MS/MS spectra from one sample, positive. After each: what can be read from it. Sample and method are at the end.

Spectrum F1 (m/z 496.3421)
over 50%	184.0746 [C12H10NO+]
10 to 50%	104.1075 [C5H14NO+] / 125.0001 [C2H6O4P+] / 496.3401 [precursor]
up to 10%	166.0626 [C5H13NO3P+] / 185.0764 / 258.1092 [C8H21NO6P+] / 313.2727 [C19H37O3+] / 478.3283 [C24H49NO6P+ (loss of H2O)]
Result: [M+H]+ of LPC 16:0, C24H50NO7P; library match, given at the level the spectrum supports. The spectrum gives chain length, not branching or attachment site. Belongs to lysophosphatidylcholine. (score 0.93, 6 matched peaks). Retention time: 8.7 min.

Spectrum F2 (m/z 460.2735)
over 50%	196.1429 [C10H18N3O+] / 197.1275 [C10H17N2O2+] / 214.1539 [C10H20N3O2+]
10 to 50%	129.0640 / 152.1056 [C9H14NO+] / 169.1353 / 198.1288 / 215.1569 / 216.1600 / 219.1337 [C9H19N2O4+] / 224.1378 [C11H18N3O2+] / 242.1459 [C6H20N5O5+] / 355.2344 [C17H31N4O4+]
up to 10%	130.0695 / 152.0360 / 167.1369 / 168.0903 / 184.9366 / 199.1804 [C11H23N2O+] / 224.1691 / 225.1193 [C6H17N4O5+] / 293.1387 / 322.7962 / 337.2286 / 348.6716 / 371.1377 / 442.2619 [C20H36N5O6+ (loss of H2O)] / 443.2253
Result: Ion C20H38N5O7+, likely [M+H]+ of C20H37N5O7; structure open. Retention time: 1.9 min.

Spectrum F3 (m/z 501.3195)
over 50%	119.0858 [C9H11+] / 145.1009 [C11H13+] / 149.0943 / 159.1160 [C12H15+] / 161.1315 [C12H17+] / 175.1462 / 185.1318 [C14H17+] / 187.1459 / 199.1466 [C15H19+] / 203.1422 [C14H19O+] / 231.1374 [C15H19O2+] / 419.2949 [C29H39O2+ (loss of CH6O4)] / 465.2954 [C30H41O4+ (loss of 2 H2O)] / 483.3102 [C30H43O5+ (loss of H2O)]
10 to 50%	107.0852 [C8H11+] / 109.1003 [C8H13+] / 157.1021 / 171.1158 [C13H15+] / 173.1319 [C13H17+] / 183.1168 [C14H15+] / 213.1652 / 219.1388 [C14H19O2+] / 233.1557 / 245.1504 / 355.2245 [C23H31O3+] / 437.3004 / 455.3145 [C29H43O4+ (loss of CH2O2)] / 456.3142
Result: Ion formula C30H45O6+; adduct and structure open. Retention time: 7.4 min.

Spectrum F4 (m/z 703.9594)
over 50%	120.0806 / 197.1275 [C10H17N2O2+] / 214.1550 [C10H20N3O2+]
10 to 50%	102.0542 [C4H8NO2+] / 110.0715 / 129.0658 [C5H9N2O2+] / 129.1026 [C6H13N2O+] / 133.0601 [C4H9N2O3+] / 155.0801 [C7H11N2O2+] / 169.1350 / 196.1434 [C10H18N3O+] / 204.1021 / 215.1553 / 224.1371 [C11H18N3O2+] / 231.0414 / 242.1447 / 249.1229 / 267.1078 / 268.1650 / 277.1149 / 325.1874 / 371.2047 / 372.1911 / 455.1683 / 472.2559 / 500.2517 / 600.2192 / 665.7493
Result: Ion C18H21BrFKN3O18+; neutral C18H21BrFN3O18, RDBE 9; structure open. Retention time: 4.3 min.

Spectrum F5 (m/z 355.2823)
over 50%	109.1004 [C8H13+] / 245.2246 [C18H29+] / 263.2362 [C18H31O+ (loss of C3H8O3)]
10 to 50%	91.0536 [C7H7+] / 93.0700 [C7H9+] / 95.0874 / 96.0870 / 97.1003 [C7H13+] / 105.0717 / 107.0863 [C8H11+] / 119.0845 [C9H11+] / 121.0996 / 123.1172 [C9H15+] / 124.1182 / 133.1007 [C10H13+] / 135.1164 [C10H15+] / 137.1315 [C10H17+] / 147.1140 / 149.1310 [C11H17+] / 151.1093 / 161.1299 / 162.1331 / 163.1471 [C12H19+] / 165.1641 [C12H21+] / 175.1469 [C13H19+] / 203.1745 / 246.2276 / 337.2737 [C21H37O3+ (loss of H2O)]
Result: Ion C21H39O4+, likely [M+H]+ of C21H38O4; structure open. Likely class: Fatty Acyls. Retention time: 10.2 min.

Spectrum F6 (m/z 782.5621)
over 50%	146.9812 [C2H5NaO4P+] / 184.0719 / 599.4983 / 723.4918 [C39H73NaO8P+ (loss of C3H9N)] / 782.5681 [precursor]
10 to 50%	577.5182 / 578.5265 / 597.4857 / 600.4994 / 721.4695 / 722.4797 / 724.4940 / 725.4891 / 780.5452
up to 10%	121.0985 / 135.1146 / 349.0703 / 353.1746 / 391.3162 [C23H44NaO3+] / 575.5054 / 576.5049 / 579.5273 / 598.4858 / 600.3800 / 601.5032 / 621.8446 / 677.3757 / 726.4971
Result: Ion C42H82NNaO8P+, likely [M+Na]+ of C42H82NO8P; structure open. Likely class: Glycerophospholipids. Retention time: 11.5 min.

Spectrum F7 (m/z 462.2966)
over 50%	290.2820 [C20H36N+] / 308.2936 [C20H38NO+]
10 to 50%	107.0818 / 161.1358 / 184.0737 [C5H15NO4P+] / 185.0779 / 198.0493 / 259.2339 / 291.2866 / 292.2871 / 309.2950 / 388.2599 [C20H39NO4P+ (loss of C3H6O2)] / 389.2616 / 431.2458 / 444.2804 / 462.2915 [precursor]
up to 10%	110.0717 / 110.0959 [C7H12N+] / 124.9961 / 151.1126 / 151.1464 / 158.0351 / 180.1791 / 181.1674 / 271.1338 / 290.7184 / 308.3555 / 398.4149
Result: Ion formula C23H45NO6P+; adduct and structure open. Likely class: Glycerophospholipids. Retention time: 8.6 min.

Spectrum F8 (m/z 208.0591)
over 50%	162.0537 [C9H8NO2+ (loss of CH2O2)]
10 to 50%	107.0121 / 116.0483 [C8H6N+ (loss of C2H4O4)] / 117.0489 / 117.9359 / 134.0597 [C8H8NO+ (loss of C2H2O3)] / 134.0868 / 144.0457 / 145.0504
up to 10%	81.1055 / 94.0386 / 98.9791 / 101.0068 / 105.9934 / 106.0508 / 115.0020 [C4H3O4+ (loss of C6H7N)] / 120.0408 / 132.9073 / 135.0563 / 148.0388 [C8H6NO2+ (loss of C2H4O2)] / 149.9061 / 152.8715 / 163.0580 / 171.0889 / 175.0213 / 175.1187 / 180.9956 / 185.0503
Result: Ion formula C10H10NO4+; adduct and structure open. Retention time: 2.1 min.

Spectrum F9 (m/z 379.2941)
over 50%	175.0754 [C11H11O2+] / 344.2567 [C22H34NO2+ (loss of H2O + NH3)] / 361.2839 [C22H37N2O2+ (loss of H2O)]
10 to 50%	117.0689 [C9H9+] / 121.1039 / 133.0644 [C9H9O+] / 147.0801 [C10H11O+] / 149.0590 [C9H9O2+] / 151.0753 [C9H11O2+] / 157.0971 [C7H13N2O2+] / 161.0941 / 163.0731 / 164.0758 / 171.1138 / 175.1115 [C12H15O+] / 181.1004 [C14H13+] / 185.0932 / 185.1312 [C14H17+] / 189.0908 [C12H13O2+] / 199.1144 / 203.1036 / 227.1793 / 245.1918 / 255.1723 / 273.1807 / 290.2103 [C18H28NO2+ (loss of C4H11NO)] / 302.2094 [C19H28NO2+ (loss of C3H11NO)] / 345.2562
Result: Best ion formula, uncertain: C22H39N2O3+. Retention time: 6.4 min.

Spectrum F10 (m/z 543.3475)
over 50%	147.0759 [C5H11N2O3+] / 199.1785
10 to 50%	110.0714 [C5H8N3+] / 130.0497 [C5H8NO3+] / 148.0837 / 171.1120 [C8H15N2O2+] / 227.1741 [C12H23N2O2+] / 243.1359 / 260.1596 [C11H22N3O4+] / 284.1953 [C14H26N3O3+] / 317.1812 [C13H25N4O5+] / 543.3457 [precursor]
up to 10%	131.0485 [C9H7O+] / 143.1187 [C7H15N2O+] / 157.0962 [C7H13N2O2+] / 185.1604 / 200.1820 / 226.1233 [C15H16NO+] / 227.1343 [C6H19N4O5+] / 235.1149 [C6H15N6O4+] / 244.1340 [C15H18NO2+] / 267.2379 / 369.2816 [C14H37N6O5+] / 370.2877 / 373.1706 [C15H25N4O7+] / 393.2888 / 522.2220 / 541.3273
Result: Ion C25H47N6O7+, likely [M+H]+ of C25H46N6O7; structure open. Retention time: 3.8 min.

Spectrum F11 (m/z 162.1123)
over 50%	102.0907 [C5H12NO+ (loss of C2H4O2)] / 103.0392 [C4H7O3+ (loss of C3H9N)] / 162.1117 [precursor]
10 to 50%	101.0584 [C5H9O2+ (loss of C2H7NO)] / 103.0950 / 130.0991 / 160.1331
up to 10%	99.1041 / 100.0773 / 102.0420 / 102.0672 / 102.9406 / 104.0460 / 112.0423 / 116.0656 / 116.1064 [C6H14NO+ (loss of CH2O2)] / 120.0989 / 127.9732 / 128.8821 / 129.0313 / 129.0787 / 130.0556 / 137.0697 / 145.0681 / 146.0333 / 147.0476 / 156.9742
Result: Ion formula C7H16NO3+; adduct and structure open. Retention time: 0.3 min.

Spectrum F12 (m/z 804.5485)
over 50%	184.0722
10 to 50%	146.9797 / 621.4814 / 745.4717 [C41H71NaO8P+ (loss of C3H9N)] / 804.5385
up to 10%	97.1012 / 98.9891 / 158.9651 / 161.8943 / 166.0713 / 173.0264 / 185.0737 / 190.9064 / 249.0185 / 293.0952 / 307.1511 / 313.2686 / 344.8150 / 442.2302 / 497.3127 / 516.2364 / 599.4987 / 600.5040 / 620.4732 / 622.4832 / 625.5043 / 667.4930 / 746.4769
Result: Ion formula C44H80NNaO8P+; adduct and structure open. Likely class: Glycerophospholipids. Retention time: 13.3 min.

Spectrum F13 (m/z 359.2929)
over 50%	107.0849 [C8H11+] / 121.1012 [C9H13+] / 135.1172 [C10H15+] / 149.1332 [C11H17+] / 163.1469 [C12H19+] / 359.2952 [precursor]
10 to 50%	91.0585 / 93.0672 / 96.0873 / 105.0695 [C8H9+] / 109.1006 [C8H13+] / 147.1166 [C11H15+] / 150.1340 / 161.1325 [C12H17+] / 164.1525 / 167.1058 [C10H15O2+] / 173.1298 / 177.1293 / 177.1648 / 181.1209 [C11H17O2+] / 187.1537 / 191.1782 [C14H23+] / 195.1368 [C12H19O2+] / 203.1795 [C15H23+] / 205.1601 / 213.1604 / 263.1996 [C17H27O2+ (loss of C7H12)] / 341.2848 [C24H37O+ (loss of H2O)]
Result: Ion formula C24H39O2+; adduct and structure open. Likely class: Steroids and steroid derivatives. Retention time: 9.2 min.

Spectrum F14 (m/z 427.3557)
over 50%	119.0832 / 175.1465 [C13H19+] / 189.1631 [C14H21+] / 201.1621 [C15H21+] / 215.1788 [C16H23+] / 409.3462 [C29H45O+ (loss of H2O)]
10 to 50%	97.0650 [C6H9O+] / 107.0841 [C8H11+] / 121.0993 / 133.1021 / 135.1165 [C10H15+] / 145.1013 [C11H13+] / 147.1164 [C11H15+] / 159.1177 / 161.1303 / 163.1463 / 171.1177 / 173.1313 [C13H17+] / 177.1613 / 187.1462 / 202.1641 / 207.1714 / 216.1775 / 227.1758 / 271.2069 [C19H27O+] / 351.3108 / 391.3348 [C29H43+ (loss of 2 H2O)] / 410.3507
Result: Ion formula C29H47O2+; adduct and structure open. Retention time: 10.6 min.

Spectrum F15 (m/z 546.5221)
over 50%	264.2678 [C18H34N+]
10 to 50%	252.2685 [C17H34N+] / 265.2681 / 282.2794 [C18H36NO+]
up to 10%	93.1110 / 107.0845 [C8H11+] / 109.1020 [C8H13+] / 125.0096 / 136.1229 / 155.0674 / 184.0695 / 195.1231 / 208.0002 / 214.0483 / 246.1065 / 262.2649 / 263.1259 / 280.2610 [C18H34NO+] / 293.9206 / 335.9332 / 340.8757 / 362.8580 / 378.3318 / 447.9366 / 494.0066 / 500.4514 / 543.3510 / 544.3577
Result: Head-group and chain ions give ceramide: Cer 18:1;O2/18:1, C36H69NO3, [M+H-H2O]+. Double-bond positions are not determined. Retention time: 13.8 min.

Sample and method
Source: Mus musculus
Mass spectrometer: maXis
Study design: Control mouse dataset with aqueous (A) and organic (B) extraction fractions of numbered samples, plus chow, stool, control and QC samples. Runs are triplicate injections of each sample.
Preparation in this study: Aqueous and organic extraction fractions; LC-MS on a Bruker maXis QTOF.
Extract: aqueous
Data set: Mouse dataset
